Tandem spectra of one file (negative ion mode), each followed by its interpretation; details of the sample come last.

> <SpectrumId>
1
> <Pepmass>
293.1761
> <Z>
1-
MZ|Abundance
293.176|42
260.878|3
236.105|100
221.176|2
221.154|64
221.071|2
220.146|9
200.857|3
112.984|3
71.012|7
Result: Ion formula C17H25O4-; adduct and structure open. Elutes at 546 s. Energy setting: 21.5.
Peak assignments: 221.154 = C14H21O2- loss of C3H4O2 | 236.105 = C13H16O4-• | 293.176 = C17H25O4- (precursor)

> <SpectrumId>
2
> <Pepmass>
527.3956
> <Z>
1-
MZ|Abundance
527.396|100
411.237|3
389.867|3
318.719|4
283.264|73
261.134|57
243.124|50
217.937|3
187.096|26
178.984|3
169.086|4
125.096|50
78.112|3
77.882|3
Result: Ion formula C30H55O7-; adduct and structure open. Likely class: Glycerolipids. Elutes at 547 s. Energy setting: 21.5.
Peak assignments: 169.086 = C9H13O3- | 243.124 = C12H19O5- | 261.134 = C12H21O6- | 283.264 = C18H35O2- | 527.396 = C30H55O7- (precursor)

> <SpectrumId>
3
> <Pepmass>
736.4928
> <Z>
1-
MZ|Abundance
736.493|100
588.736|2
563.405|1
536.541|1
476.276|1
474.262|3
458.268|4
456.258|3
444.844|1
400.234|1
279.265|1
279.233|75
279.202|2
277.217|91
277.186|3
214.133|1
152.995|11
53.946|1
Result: C41H71NO8P-; most likely C41H72NO8P as [M-H]-. No structure assigned. Likely class: Glycerophospholipids. Elutes at 555 s. Energy setting: 21.5.
Peak assignments: 277.217 = C18H29O2- | 279.233 = C18H31O2- | 458.268 = C23H41NO6P- | 736.493 = C41H71NO8P- (precursor)

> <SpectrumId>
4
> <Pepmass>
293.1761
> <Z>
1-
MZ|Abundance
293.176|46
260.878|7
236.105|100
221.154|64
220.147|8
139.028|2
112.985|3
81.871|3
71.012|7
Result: C17H25O4-; most likely C17H26O4 as [M-H]-. No structure assigned. Elutes at 557 s. Energy setting: 21.5.
Chance of each structure for C17H26O4 [M-H]-: CC(C)(C)C1=CC(O)(CCC(=O)O)C=C(C(C)(C)C)C1=O, p=0.37 | CCOC(=O)C1=CC(O)(C(C)(C)C)C(=O)C(C(C)(C)C)=C1, p=0.04 | (3,5-ditert-butyl-4-hydroxyphenyl) 3-hydroxypropanoate, CC(C)(C)c1cc(OC(=O)CCO)cc(C(C)(C)C)c1O, p=0.04 | not listed, p=0.55
Peak assignments: 221.154 = C14H21O2- loss of C3H4O2 | 236.105 = C13H16O4-• | 293.176 = C17H25O4- (precursor)

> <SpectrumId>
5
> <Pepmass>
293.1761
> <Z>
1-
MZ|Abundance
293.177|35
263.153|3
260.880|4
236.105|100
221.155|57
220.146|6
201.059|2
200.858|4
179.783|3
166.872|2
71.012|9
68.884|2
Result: C17H25O4-; most likely C17H26O4 as [M-H]-. No structure assigned. Elutes at 568 s. Energy setting: 21.5.
Chance of each structure for C17H26O4 [M-H]-: CC(C)(C)C1=CC(O)(CCC(=O)O)C=C(C(C)(C)C)C1=O, p=0.37 | CCOC(=O)C1=CC(O)(C(C)(C)C)C(=O)C(C(C)(C)C)=C1, p=0.04 | (3,5-ditert-butyl-4-hydroxyphenyl) 3-hydroxypropanoate, CC(C)(C)c1cc(OC(=O)CCO)cc(C(C)(C)C)c1O, p=0.04 | not listed, p=0.55
Peak assignments: 221.155 = C14H21O2- loss of C3H4O2 | 236.105 = C13H16O4-• | 293.177 = C17H25O4- (precursor)

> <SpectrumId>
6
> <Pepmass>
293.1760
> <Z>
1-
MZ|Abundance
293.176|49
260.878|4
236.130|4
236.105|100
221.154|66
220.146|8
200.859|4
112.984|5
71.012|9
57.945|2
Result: C17H25O4-; most likely C17H26O4 as [M-H]-. No structure assigned. Elutes at 579 s. Energy setting: 21.5.
Chance of each structure for C17H26O4 [M-H]-: CC(C)(C)C1=CC(O)(CCC(=O)O)C=C(C(C)(C)C)C1=O, p=0.37 | CCOC(=O)C1=CC(O)(C(C)(C)C)C(=O)C(C(C)(C)C)=C1, p=0.04 | (3,5-ditert-butyl-4-hydroxyphenyl) 3-hydroxypropanoate, CC(C)(C)c1cc(OC(=O)CCO)cc(C(C)(C)C)c1O, p=0.04 | not listed, p=0.55
Peak assignments: 221.154 = C14H21O2- loss of C3H4O2 | 236.105 = C13H16O4-• | 293.176 = C17H25O4- (precursor)

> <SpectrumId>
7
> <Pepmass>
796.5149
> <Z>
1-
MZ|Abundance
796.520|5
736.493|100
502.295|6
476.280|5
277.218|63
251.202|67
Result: Lipid: PC 16:2_18:3 (C42H74NO8P, [M+HCOO]-). Elutes at 581 s. Energy setting: 21.5.
Peak assignments: 251.202 = C16H27O2- | 277.218 = C18H29O2- | 502.295 = C25H45NO7P- | 736.493 = C41H71NO8P- loss of C2H4O2 | 796.520 = C43H75NO10P- (precursor)

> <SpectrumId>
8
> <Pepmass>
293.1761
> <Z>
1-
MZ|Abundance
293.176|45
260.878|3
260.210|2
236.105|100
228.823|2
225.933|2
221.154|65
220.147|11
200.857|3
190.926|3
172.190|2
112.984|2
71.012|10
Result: C17H25O4-; most likely C17H26O4 as [M-H]-. No structure assigned. Elutes at 590 s. Energy setting: 21.5.
Chance of each structure for C17H26O4 [M-H]-: CC(C)(C)C1=CC(O)(CCC(=O)O)C=C(C(C)(C)C)C1=O, p=0.37 | CCOC(=O)C1=CC(O)(C(C)(C)C)C(=O)C(C(C)(C)C)=C1, p=0.04 | (3,5-ditert-butyl-4-hydroxyphenyl) 3-hydroxypropanoate, CC(C)(C)c1cc(OC(=O)CCO)cc(C(C)(C)C)c1O, p=0.04 | not listed, p=0.55
Peak assignments: 220.147 = C14H20O2-• | 221.154 = C14H21O2- loss of C3H4O2 | 236.105 = C13H16O4-• | 293.176 = C17H25O4- (precursor)

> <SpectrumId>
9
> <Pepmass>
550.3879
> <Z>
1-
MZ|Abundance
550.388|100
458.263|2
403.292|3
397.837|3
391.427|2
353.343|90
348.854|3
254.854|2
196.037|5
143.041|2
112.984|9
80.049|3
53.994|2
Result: Level 3: LPE 23:0 | C28H58NO7P | [M-H]-. Elutes at 600 s. Energy setting: 21.5.
Peak assignments: 196.037 = C5H11NO5P- | 353.343 = C23H45O2- loss of C5H12NO5P | 550.388 = C28H57NO7P- (precursor)

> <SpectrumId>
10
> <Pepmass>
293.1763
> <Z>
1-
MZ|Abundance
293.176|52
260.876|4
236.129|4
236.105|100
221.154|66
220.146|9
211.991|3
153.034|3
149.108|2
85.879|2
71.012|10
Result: C17H25O4-; most likely C17H26O4 as [M-H]-. No structure assigned. Elutes at 602 s. Energy setting: 21.5.
Chance of each structure for C17H26O4 [M-H]-: CC(C)(C)C1=CC(O)(CCC(=O)O)C=C(C(C)(C)C)C1=O, p=0.37 | CCOC(=O)C1=CC(O)(C(C)(C)C)C(=O)C(C(C)(C)C)=C1, p=0.04 | (3,5-ditert-butyl-4-hydroxyphenyl) 3-hydroxypropanoate, CC(C)(C)c1cc(OC(=O)CCO)cc(C(C)(C)C)c1O, p=0.04 | not listed, p=0.55
Peak assignments: 221.154 = C14H21O2- loss of C3H4O2 | 236.105 = C13H16O4-• | 293.176 = C17H25O4- (precursor)

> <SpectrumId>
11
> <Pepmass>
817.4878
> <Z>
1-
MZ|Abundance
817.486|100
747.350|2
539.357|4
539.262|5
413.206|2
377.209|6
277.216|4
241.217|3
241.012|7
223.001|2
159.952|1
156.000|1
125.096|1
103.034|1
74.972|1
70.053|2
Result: Level 3: PI 15:0_18:3 | C42H75O13P | [M-H]-. Chain lengths come from the fragments; sn-positions and double-bond positions are open. Elutes at 607 s. Energy setting: 21.5.
Peak assignments: 125.096 = C8H13O- | 223.001 = C6H8O7P- | 241.012 = C6H10O8P- | 241.217 = C15H29O2- | 277.216 = C18H29O2- | 377.209 = C18H34O6P- | 539.262 = C24H44O11P- | 539.357 = C30H51O8- | 817.486 = C42H74O13P- (precursor)

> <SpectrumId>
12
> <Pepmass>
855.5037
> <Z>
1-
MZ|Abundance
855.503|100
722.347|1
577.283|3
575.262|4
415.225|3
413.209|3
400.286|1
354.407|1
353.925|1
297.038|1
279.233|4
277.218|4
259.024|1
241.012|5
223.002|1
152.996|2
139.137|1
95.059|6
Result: Level 3: PI 18:2_18:3 | C45H77O13P | [M-H]-. Chain lengths come from the fragments; sn-positions and double-bond positions are open. Elutes at 608 s. Energy setting: 21.5.
Peak assignments: 152.996 = C3H6O5P- | 223.002 = C6H8O7P- | 241.012 = C6H10O8P- | 277.218 = C18H29O2- | 279.233 = C18H31O2- | 297.038 = C9H14O9P- | 413.209 = C21H34O6P- | 415.225 = C21H36O6P- | 575.262 = C27H44O11P- | 855.503 = C45H76O13P- (precursor)

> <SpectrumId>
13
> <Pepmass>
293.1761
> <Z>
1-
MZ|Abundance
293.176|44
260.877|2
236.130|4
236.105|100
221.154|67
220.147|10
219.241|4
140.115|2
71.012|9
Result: Ion formula C17H25O4-; adduct and structure open. Elutes at 613 s. Energy setting: 21.5.
Peak assignments: 221.154 = C14H21O2- loss of C3H4O2 | 236.105 = C13H16O4-• | 293.176 = C17H25O4- (precursor)

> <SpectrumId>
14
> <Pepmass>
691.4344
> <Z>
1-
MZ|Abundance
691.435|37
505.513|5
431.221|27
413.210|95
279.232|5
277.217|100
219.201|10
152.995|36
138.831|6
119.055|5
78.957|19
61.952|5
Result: PA 18:3_18:3, C39H65O8P, [M-H]-; phosphatidic acid by its class-specific fragments. Elutes at 615 s. Energy setting: 21.5.
Peak assignments: 277.217 = C18H29O2- | 413.210 = C21H34O6P- | 431.221 = C21H36O7P- | 691.435 = C39H64O8P- (precursor)

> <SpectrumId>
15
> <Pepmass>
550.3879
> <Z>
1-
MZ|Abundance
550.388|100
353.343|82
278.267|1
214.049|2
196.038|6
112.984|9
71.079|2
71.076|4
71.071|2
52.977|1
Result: Lipid: LPE 23:0 (C28H58NO7P, [M-H]-). Elutes at 618 s. Energy setting: 21.5.
Peak assignments: 196.038 = C5H11NO5P- | 353.343 = C23H45O2- loss of C5H12NO5P | 550.388 = C28H57NO7P- (precursor)

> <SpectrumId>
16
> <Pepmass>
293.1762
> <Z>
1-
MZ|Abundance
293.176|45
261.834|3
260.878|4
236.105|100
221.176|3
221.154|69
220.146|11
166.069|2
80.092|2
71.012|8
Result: C17H25O4-; most likely C17H26O4 as [M-H]-. No structure assigned. Elutes at 624 s. Energy setting: 21.5.
Chance of each structure for C17H26O4 [M-H]-: CC(C)(C)C1=CC(O)(CCC(=O)O)C=C(C(C)(C)C)C1=O, p=0.37 | CCOC(=O)C1=CC(O)(C(C)(C)C)C(=O)C(C(C)(C)C)=C1, p=0.04 | (3,5-ditert-butyl-4-hydroxyphenyl) 3-hydroxypropanoate, CC(C)(C)c1cc(OC(=O)CCO)cc(C(C)(C)C)c1O, p=0.04 | not listed, p=0.55
Peak assignments: 220.146 = C14H20O2-• | 221.154 = C14H21O2- loss of C3H4O2 | 236.105 = C13H16O4-• | 293.176 = C17H25O4- (precursor)

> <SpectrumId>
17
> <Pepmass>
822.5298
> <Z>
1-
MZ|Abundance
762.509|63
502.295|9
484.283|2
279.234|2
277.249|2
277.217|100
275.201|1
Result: phosphatidylcholine; PC 18:3_18:3; C44H76NO8P; [M+HCOO]-. Chain lengths come from the fragments; sn-positions and double-bond positions are open. Elutes at 626 s. Energy setting: 21.5.
Peak assignments: 277.217 = C18H29O2- | 502.295 = C25H45NO7P- | 762.509 = C43H73NO8P- loss of C2H4O2

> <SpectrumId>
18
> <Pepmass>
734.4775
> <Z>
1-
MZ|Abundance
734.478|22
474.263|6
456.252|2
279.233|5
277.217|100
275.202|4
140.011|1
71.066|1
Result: Fragments are those of a phosphatidylethanolamine. Mass fits PE 18:3_18:3, C41H70NO8P, as [M-H]-. Elutes at 627 s. Energy setting: 21.5.
Peak assignments: 277.217 = C18H29O2- | 279.233 = C18H31O2- | 474.263 = C23H41NO7P- | 734.478 = C41H69NO8P- (precursor)

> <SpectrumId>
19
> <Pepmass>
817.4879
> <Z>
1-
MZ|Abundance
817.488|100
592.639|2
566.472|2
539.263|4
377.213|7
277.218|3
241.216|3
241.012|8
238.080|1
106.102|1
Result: PI 15:0_18:3, C42H75O13P, [M-H]-; phosphatidylinositol by its class-specific fragments. Elutes at 630 s. Energy setting: 21.5.
Peak assignments: 241.012 = C6H10O8P- | 377.213 = C25H29O3- | 539.263 = C24H44O11P- | 817.488 = C42H74O13P- (precursor)

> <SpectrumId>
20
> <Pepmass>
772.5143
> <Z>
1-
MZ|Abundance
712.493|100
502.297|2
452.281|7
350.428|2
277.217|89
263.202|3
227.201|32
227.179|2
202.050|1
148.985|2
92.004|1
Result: Lipid: PC 14:0_18:3 (C40H74NO8P, [M+HCOO]-). Elutes at 634 s. Energy setting: 21.5.
Peak assignments: 227.201 = C14H27O2- | 277.217 = C18H29O2- | 712.493 = C39H71NO8P- loss of C2H4O2

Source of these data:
Source: Solanum lycopersicum
Mass spectrometer: Thermo Q Exactive Plus Orbitrap
Study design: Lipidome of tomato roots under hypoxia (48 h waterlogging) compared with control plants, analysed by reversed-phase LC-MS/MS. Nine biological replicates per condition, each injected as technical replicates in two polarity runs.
Method: C30 reversed phase, negative mode
Extract: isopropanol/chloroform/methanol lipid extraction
Material: roots
Strain: Moneymaker
Treatment: control (no waterlogging)
Study: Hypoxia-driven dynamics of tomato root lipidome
